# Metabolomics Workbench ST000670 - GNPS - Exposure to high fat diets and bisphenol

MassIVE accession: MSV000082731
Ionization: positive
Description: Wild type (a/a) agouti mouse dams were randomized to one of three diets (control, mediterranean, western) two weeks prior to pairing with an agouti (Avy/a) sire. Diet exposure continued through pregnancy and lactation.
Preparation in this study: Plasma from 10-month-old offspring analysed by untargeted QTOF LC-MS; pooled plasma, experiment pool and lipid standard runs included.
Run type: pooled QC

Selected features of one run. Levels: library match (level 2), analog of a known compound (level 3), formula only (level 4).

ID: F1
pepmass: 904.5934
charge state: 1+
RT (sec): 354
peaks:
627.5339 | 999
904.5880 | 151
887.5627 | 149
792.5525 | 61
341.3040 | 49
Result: Ion C47H87NO13P+, likely [M+NH4]+ of C47H83O13P; structure open. Estimated probability 0.99.
Peaks: m/z 904.5880 precursor; m/z 887.5627 C47H84O13P+ (loss of NH3); m/z 792.5525 C45H79NO8P+; m/z 627.5339 C41H71O4+; m/z 341.3040 C21H41O3+

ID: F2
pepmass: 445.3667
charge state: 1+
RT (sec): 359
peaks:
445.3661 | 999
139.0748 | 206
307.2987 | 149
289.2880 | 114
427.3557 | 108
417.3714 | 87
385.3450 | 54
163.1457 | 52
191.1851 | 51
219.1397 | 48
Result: The ion is C29H49O3+. Estimated probability 0.98.
Peaks: m/z 445.3661 precursor; m/z 427.3557 C29H47O2+ (loss of H2O); m/z 417.3714 C28H49O2+ (loss of CO); m/z 385.3450 C27H45O+ (loss of C2H4O2); m/z 307.2987 C21H39O+; m/z 289.2880 C21H37+; m/z 139.0748 C8H11O2+

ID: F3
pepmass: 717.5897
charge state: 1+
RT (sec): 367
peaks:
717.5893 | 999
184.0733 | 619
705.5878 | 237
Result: Lipid SM 35:1;O2 (C40H81N2O6P, [M+H]+); chains and positions are not fixed. Estimated probability 0.99.
Peaks: m/z 717.5893 precursor; m/z 184.0733 C5H15NO4P+

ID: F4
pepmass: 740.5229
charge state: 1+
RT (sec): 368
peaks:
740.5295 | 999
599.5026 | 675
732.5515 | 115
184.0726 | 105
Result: The ion is best explained as C41H75NO8P+.
Peaks: m/z 740.5295 precursor; m/z 599.5026 C39H67O4+; m/z 184.0726 C5H15NO4P+

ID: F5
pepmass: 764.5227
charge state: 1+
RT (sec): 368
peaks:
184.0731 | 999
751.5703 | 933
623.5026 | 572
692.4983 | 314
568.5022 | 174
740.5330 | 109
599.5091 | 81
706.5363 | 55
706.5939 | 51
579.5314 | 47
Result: The ion is C43H75NO8P+. Class: Glycerophospholipids. Estimated probability 0.96.
Peaks: m/z 692.4983 C40H71NO6P+ (loss of C3H4O2); m/z 623.5026 C41H67O4+; m/z 579.5314 C37H71O4+; m/z 184.0731 C5H15NO4P+

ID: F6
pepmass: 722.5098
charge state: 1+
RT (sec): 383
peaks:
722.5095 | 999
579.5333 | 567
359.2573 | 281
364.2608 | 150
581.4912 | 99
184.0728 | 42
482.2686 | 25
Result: The ion is C41H73NO7P+. Estimated probability 0.97.
Peaks: m/z 722.5095 precursor; m/z 579.5333 C37H71O4+; m/z 482.2686 C25H41NO6P+; m/z 364.2608 C18H39NO4P+; m/z 359.2573 C23H35O3+; m/z 184.0728 C5H15NO4P+

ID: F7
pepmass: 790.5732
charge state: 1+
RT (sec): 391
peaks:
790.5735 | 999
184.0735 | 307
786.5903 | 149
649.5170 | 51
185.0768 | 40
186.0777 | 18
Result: Level 3: PC O-38:7 | C46H80NO7P | [M+H]+. Only the total of carbons and double bonds is known.
Peaks: m/z 790.5735 precursor; m/z 184.0735 C5H15NO4P+

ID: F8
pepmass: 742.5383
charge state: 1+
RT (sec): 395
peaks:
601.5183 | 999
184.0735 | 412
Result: The ion is C41H77NO8P+. Estimated probability 0.98.
Peaks: m/z 601.5183 C39H69O4+; m/z 184.0735 C5H15NO4P+

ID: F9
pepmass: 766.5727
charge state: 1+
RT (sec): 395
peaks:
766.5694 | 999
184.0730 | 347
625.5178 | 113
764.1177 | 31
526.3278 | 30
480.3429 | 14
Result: ether phosphatidylcholine; PC O-36:5; C44H80NO7P; [M+H]+. Only the total of carbons and double bonds is known.
Peaks: m/z 766.5694 precursor; m/z 526.3278 C28H49NO6P+; m/z 480.3429 C24H51NO6P+; m/z 184.0730 C5H15NO4P+

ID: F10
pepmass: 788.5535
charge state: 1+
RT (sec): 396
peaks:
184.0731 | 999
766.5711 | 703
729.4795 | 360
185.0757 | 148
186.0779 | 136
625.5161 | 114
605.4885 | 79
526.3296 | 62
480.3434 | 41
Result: The ion is C44H80NNaO7P+. This ion alone may not settle the call. Estimated probability 0.97.
Peaks: m/z 729.4795 C41H71NaO7P+ (loss of C3H9N)

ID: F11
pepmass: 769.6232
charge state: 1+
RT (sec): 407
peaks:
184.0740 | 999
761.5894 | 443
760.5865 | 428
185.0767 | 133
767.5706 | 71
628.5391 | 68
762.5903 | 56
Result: Level 4: C44H86N2O6P+.
Peaks: m/z 184.0740 C5H15NO4P+

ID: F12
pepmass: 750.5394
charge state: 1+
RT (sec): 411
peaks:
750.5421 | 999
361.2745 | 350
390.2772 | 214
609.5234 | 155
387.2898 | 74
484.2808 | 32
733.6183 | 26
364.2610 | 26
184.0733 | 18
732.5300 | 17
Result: The ion is C43H77NO7P+. Estimated probability 0.99.
Peaks: m/z 750.5421 precursor; m/z 732.5300 C43H75NO6P+ (loss of H2O); m/z 609.5234 C41H69O3+; m/z 484.2808 C25H43NO6P+; m/z 387.2898 C25H39O3+; m/z 364.2610 C18H39NO4P+; m/z 361.2745 C23H37O3+; m/z 184.0733 C5H15NO4P+

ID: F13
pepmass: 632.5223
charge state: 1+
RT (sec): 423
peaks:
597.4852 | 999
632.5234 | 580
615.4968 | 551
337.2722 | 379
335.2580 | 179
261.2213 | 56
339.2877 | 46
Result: diacylglycerol; DG 18:2_18:3; C39H66O5; [M+NH4]+.
Peaks: m/z 632.5234 precursor; m/z 615.4968 C39H67O5+ (loss of NH3); m/z 597.4852 C39H65O4+ (loss of H2O + NH3); m/z 339.2877 C21H39O3+; m/z 337.2722 C21H37O3+; m/z 335.2580 C21H35O3+; m/z 261.2213 C18H29O+

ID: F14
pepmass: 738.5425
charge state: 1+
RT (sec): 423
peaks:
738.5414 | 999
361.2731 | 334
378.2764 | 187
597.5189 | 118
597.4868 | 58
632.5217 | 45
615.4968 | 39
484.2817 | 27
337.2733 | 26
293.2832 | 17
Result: Ion C42H77NO7P+, likely [M+H]+ of C42H76NO7P; structure open. Estimated probability 0.97.
Peaks: m/z 738.5414 precursor; m/z 484.2817 C25H43NO6P+; m/z 378.2764 C19H41NO4P+; m/z 361.2731 C23H37O3+; m/z 337.2733 C21H37O3+; m/z 293.2832 C20H37O+

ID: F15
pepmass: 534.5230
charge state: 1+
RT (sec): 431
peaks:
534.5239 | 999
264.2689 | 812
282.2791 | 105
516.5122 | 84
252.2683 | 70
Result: The ion is C35H68NO2+. Estimated probability 1.00.
Peaks: m/z 534.5239 precursor; m/z 516.5122 C35H66NO+ (loss of H2O); m/z 282.2791 C18H36NO+; m/z 264.2689 C18H34N+; m/z 252.2683 C17H34N+

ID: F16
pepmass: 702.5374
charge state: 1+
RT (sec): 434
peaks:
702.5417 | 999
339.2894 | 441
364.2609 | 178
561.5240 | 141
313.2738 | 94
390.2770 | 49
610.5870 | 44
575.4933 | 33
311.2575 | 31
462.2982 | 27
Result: Ion C39H77NO7P+, likely [M+H]+ of C39H76NO7P; structure open. Estimated probability 1.00.
Peaks: m/z 702.5417 precursor; m/z 561.5240 C37H69O3+; m/z 462.2982 C23H45NO6P+; m/z 390.2770 C20H41NO4P+; m/z 364.2609 C18H39NO4P+; m/z 339.2894 C21H39O3+; m/z 313.2738 C19H37O3+; m/z 311.2575 C19H35O3+

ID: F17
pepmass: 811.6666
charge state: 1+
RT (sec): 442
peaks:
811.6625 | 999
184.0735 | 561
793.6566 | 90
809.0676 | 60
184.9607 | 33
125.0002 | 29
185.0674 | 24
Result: [M+H]+ of SM 42:3;O2, C47H91N2O6P (rule-based lipid annotation). Sum composition; the individual chains are not resolved.
Peaks: m/z 811.6625 precursor; m/z 793.6566 C47H90N2O5P+ (loss of H2O); m/z 185.0674 C4H14N2O4P+; m/z 184.0735 C5H15NO4P+; m/z 125.0002 C2H6O4P+

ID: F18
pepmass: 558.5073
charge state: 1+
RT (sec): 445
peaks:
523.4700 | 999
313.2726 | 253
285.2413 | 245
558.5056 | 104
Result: Head-group and chain ions give diacylglycerol: DG 14:0_16:0, C33H64O5, [M+NH4]+. Branching and the place of the chain on the backbone are not determined.
Peaks: m/z 558.5056 precursor; m/z 523.4700 C33H63O4+ (loss of H2O + NH3); m/z 313.2726 C19H37O3+; m/z 285.2413 C17H33O3+

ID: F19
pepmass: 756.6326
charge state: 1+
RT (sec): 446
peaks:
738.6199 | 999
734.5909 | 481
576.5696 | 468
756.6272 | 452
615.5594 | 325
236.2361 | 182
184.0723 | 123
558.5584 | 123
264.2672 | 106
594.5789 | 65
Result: Ion C44H86NO8+, likely [M+H]+ of C44H85NO8; structure open. Estimated probability 0.98.
Peaks: m/z 756.6272 precursor; m/z 738.6199 C44H84NO7+ (loss of H2O); m/z 594.5789 C38H76NO3+; m/z 576.5696 C38H74NO2+; m/z 558.5584 C38H72NO+; m/z 264.2672 C18H34N+; m/z 236.2361 C16H30N+; m/z 184.0723 C9H12O4+•

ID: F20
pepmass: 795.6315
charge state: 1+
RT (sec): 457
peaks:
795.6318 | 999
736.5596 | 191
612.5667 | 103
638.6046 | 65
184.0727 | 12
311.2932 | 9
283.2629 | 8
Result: Ion C44H89N2NaO6P+, likely [M+Na]+ of C44H89N2O6P; structure open. Class: Sphingolipids. Estimated probability 0.93.
Peaks: m/z 795.6318 precursor; m/z 736.5596 C41H80NNaO6P+ (loss of C3H9N); m/z 311.2932 C20H39O2+; m/z 283.2629 C18H35O2+

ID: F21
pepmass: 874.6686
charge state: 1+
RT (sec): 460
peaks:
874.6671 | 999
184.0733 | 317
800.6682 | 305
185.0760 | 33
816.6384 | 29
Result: [M+H]+ of PC O-44:7, C52H92NO7P (rule-based lipid annotation).
Peaks: m/z 874.6671 precursor; m/z 800.6682 C50H91NO4P+ (loss of C2H2O3); m/z 184.0733 C5H15NO4P+

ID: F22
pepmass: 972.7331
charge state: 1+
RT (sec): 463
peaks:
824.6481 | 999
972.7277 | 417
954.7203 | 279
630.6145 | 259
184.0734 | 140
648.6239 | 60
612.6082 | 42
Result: Ion C54H102NO13+, likely [M+H]+ of C54H101NO13; structure open. Estimated probability 0.97.
Peaks: m/z 972.7277 precursor; m/z 954.7203 C54H100NO12+ (loss of H2O); m/z 824.6481 C44H90NO12+; m/z 630.6145 C42H80NO2+; m/z 612.6082 C42H78NO+; m/z 184.0734 C9H12O4+•

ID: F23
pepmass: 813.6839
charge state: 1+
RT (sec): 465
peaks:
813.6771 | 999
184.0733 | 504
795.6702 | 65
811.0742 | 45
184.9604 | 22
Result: Level 3: SM 42:2;O2 | C47H93N2O6P | [M+H]+.
Peaks: m/z 813.6771 precursor; m/z 795.6702 C47H92N2O5P+ (loss of H2O); m/z 184.0733 C5H15NO4P+

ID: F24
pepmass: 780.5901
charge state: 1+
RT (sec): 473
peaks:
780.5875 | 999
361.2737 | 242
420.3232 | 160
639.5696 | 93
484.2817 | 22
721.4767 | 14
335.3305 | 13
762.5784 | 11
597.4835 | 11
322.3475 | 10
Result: Ion C45H83NO7P+, likely [M+H]+ of C45H82NO7P; structure open. Class: Glycerophospholipids. Estimated probability 1.00.
Peaks: m/z 780.5875 precursor; m/z 762.5784 C45H81NO6P+ (loss of H2O); m/z 639.5696 C43H75O3+; m/z 597.4835 C32H70O7P+; m/z 484.2817 C25H43NO6P+; m/z 420.3232 C22H47NO4P+; m/z 361.2737 C23H37O3+; m/z 335.3305 C23H43O+; m/z 322.3475 C22H44N+

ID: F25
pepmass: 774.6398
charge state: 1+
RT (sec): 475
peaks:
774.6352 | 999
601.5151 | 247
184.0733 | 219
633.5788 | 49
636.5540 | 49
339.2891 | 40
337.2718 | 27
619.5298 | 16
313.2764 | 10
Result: Lipid: PC O-36:1 (C44H88NO7P, [M+H]+). Sum composition; the individual chains are not resolved.
Peaks: m/z 774.6352 precursor; m/z 633.5788 C41H77O4+; m/z 339.2891 C21H39O3+; m/z 337.2718 C21H37O3+; m/z 184.0733 C5H15NO4P+

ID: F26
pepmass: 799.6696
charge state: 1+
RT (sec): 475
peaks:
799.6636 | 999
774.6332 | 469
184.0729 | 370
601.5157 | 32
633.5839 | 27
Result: Level 3: SM 41:2;O2 | C46H91N2O6P | [M+H]+.
Peaks: m/z 799.6636 precursor; m/z 184.0729 C5H15NO4P+

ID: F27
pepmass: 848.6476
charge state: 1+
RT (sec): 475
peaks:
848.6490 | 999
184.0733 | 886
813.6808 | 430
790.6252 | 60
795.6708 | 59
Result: Lipid: PC O-42:6 (C50H90NO7P, [M+H]+). Only the total of carbons and double bonds is known.
Peaks: m/z 848.6490 precursor; m/z 184.0733 C5H15NO4P+

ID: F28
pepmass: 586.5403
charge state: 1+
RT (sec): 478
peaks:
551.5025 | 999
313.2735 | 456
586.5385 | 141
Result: diacylglycerol; DG 16:0_16:0; C35H68O5; [M+NH4]+. Branching and the place of the chain on the backbone are not determined.
Peaks: m/z 586.5385 precursor; m/z 551.5025 C35H67O4+ (loss of H2O + NH3); m/z 313.2735 C19H37O3+

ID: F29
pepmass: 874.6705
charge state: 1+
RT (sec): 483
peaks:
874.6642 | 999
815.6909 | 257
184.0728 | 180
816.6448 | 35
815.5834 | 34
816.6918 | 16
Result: Level 3: PC O-44:7 | C52H92NO7P | [M+H]+. Only the total of carbons and double bonds is known.
Peaks: m/z 874.6642 precursor; m/z 184.0728 C5H15NO4P+

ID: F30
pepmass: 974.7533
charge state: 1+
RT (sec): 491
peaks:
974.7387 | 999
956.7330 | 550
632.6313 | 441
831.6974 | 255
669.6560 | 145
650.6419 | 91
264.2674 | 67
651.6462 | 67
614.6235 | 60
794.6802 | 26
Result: Level 3: C54H103NO13 | [M+H]+ | Hex2Cer 18:1;O2/24:0 or isomer.
Peaks: m/z 974.7387 precursor; m/z 632.6313 C42H82NO2+; m/z 614.6235 C42H80NO+; m/z 264.2674 C18H34N+

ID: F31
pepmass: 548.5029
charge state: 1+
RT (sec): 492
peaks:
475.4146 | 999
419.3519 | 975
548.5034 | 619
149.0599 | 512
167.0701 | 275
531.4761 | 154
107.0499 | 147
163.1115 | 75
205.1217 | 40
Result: The ion is C35H66NO3+. Class: Fatty Acyls. Estimated probability 1.00.
Peaks: m/z 548.5034 precursor; m/z 531.4761 C35H63O3+ (loss of NH3); m/z 475.4146 C31H55O3+ (loss of C4H11N); m/z 419.3519 C27H47O3+; m/z 205.1217 C13H17O2+; m/z 167.0701 C9H11O3+; m/z 163.1115 C11H15O+; m/z 149.0599 C9H9O2+; m/z 107.0499 C7H7O+

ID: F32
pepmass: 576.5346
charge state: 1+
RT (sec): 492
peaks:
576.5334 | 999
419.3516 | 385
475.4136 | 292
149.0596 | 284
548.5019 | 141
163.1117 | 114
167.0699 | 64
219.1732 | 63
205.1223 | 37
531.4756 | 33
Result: Ion formula probably C37H70NO3+. Estimated probability 0.80.
Peaks: m/z 576.5334 precursor; m/z 548.5019 C35H66NO3+ (loss of C2H4); m/z 531.4756 C35H63O3+ (loss of C2H7N); m/z 475.4136 C31H55O3+; m/z 419.3516 C27H47O3+; m/z 219.1732 C15H23O+; m/z 205.1223 C13H17O2+; m/z 167.0699 C9H11O3+; m/z 163.1117 C11H15O+; m/z 149.0596 C9H9O2+

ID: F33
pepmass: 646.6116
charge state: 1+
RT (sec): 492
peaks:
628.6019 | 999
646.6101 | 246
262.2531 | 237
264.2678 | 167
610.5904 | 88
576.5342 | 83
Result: The ion is C42H80NO3+. Class: Sphingolipids. Estimated probability 0.99.
Peaks: m/z 646.6101 precursor; m/z 628.6019 C42H78NO2+ (loss of H2O); m/z 610.5904 C42H76NO+ (loss of 2 H2O); m/z 576.5342 C37H70NO3+ (loss of C5H10); m/z 264.2678 C18H34N+; m/z 262.2531 C18H32N+

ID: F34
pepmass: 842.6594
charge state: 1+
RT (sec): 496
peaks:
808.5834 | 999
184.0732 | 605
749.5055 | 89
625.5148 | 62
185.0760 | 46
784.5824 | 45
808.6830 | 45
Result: PC 40:2, C48H92NO8P, [M+H]+; phosphatidylcholine by its class-specific fragments. Only the total of carbons and double bonds is known.
Peaks: m/z 784.5824 C44H83NO8P+ (loss of C4H10); m/z 625.5148 C34H74O7P+; m/z 184.0732 C5H15NO4P+

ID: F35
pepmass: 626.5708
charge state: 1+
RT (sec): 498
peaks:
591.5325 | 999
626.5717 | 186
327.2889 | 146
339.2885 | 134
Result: Ion C38H76NO5+, likely [M+NH4]+ of C38H72O5; structure open. Estimated probability 1.00.
Peaks: m/z 626.5717 precursor; m/z 591.5325 C38H71O4+ (loss of H2O + NH3); m/z 339.2885 C21H39O3+; m/z 327.2889 C20H39O3+

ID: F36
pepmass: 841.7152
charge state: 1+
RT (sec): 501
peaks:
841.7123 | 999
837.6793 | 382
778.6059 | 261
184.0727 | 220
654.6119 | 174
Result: Fragments are those of a sphingomyelin. Mass fits SM 44:2;O2, C49H97N2O6P, as [M+H]+. Only the total of carbons and double bonds is known.
Peaks: m/z 841.7123 precursor; m/z 184.0727 C5H15NO4P+

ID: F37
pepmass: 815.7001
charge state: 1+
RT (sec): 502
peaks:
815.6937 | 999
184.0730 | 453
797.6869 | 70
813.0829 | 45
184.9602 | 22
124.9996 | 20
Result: [M+H]+ of SM 42:1;O2, C47H95N2O6P (rule-based lipid annotation).
Peaks: m/z 815.6937 precursor; m/z 797.6869 C47H94N2O5P+ (loss of H2O); m/z 184.0730 C5H15NO4P+; m/z 124.9996 C2H6O4P+

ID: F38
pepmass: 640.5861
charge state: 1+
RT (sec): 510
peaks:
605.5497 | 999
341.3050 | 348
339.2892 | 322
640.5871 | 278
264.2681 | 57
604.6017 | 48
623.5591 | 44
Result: DG 18:0_18:1, C39H74O5, [M+NH4]+; diacylglycerol by its class-specific fragments.
Peaks: m/z 640.5871 precursor; m/z 623.5591 C39H75O5+ (loss of NH3); m/z 605.5497 C39H73O4+ (loss of H2O + NH3); m/z 341.3050 C21H41O3+; m/z 339.2892 C21H39O3+; m/z 264.2681 C18H34N+
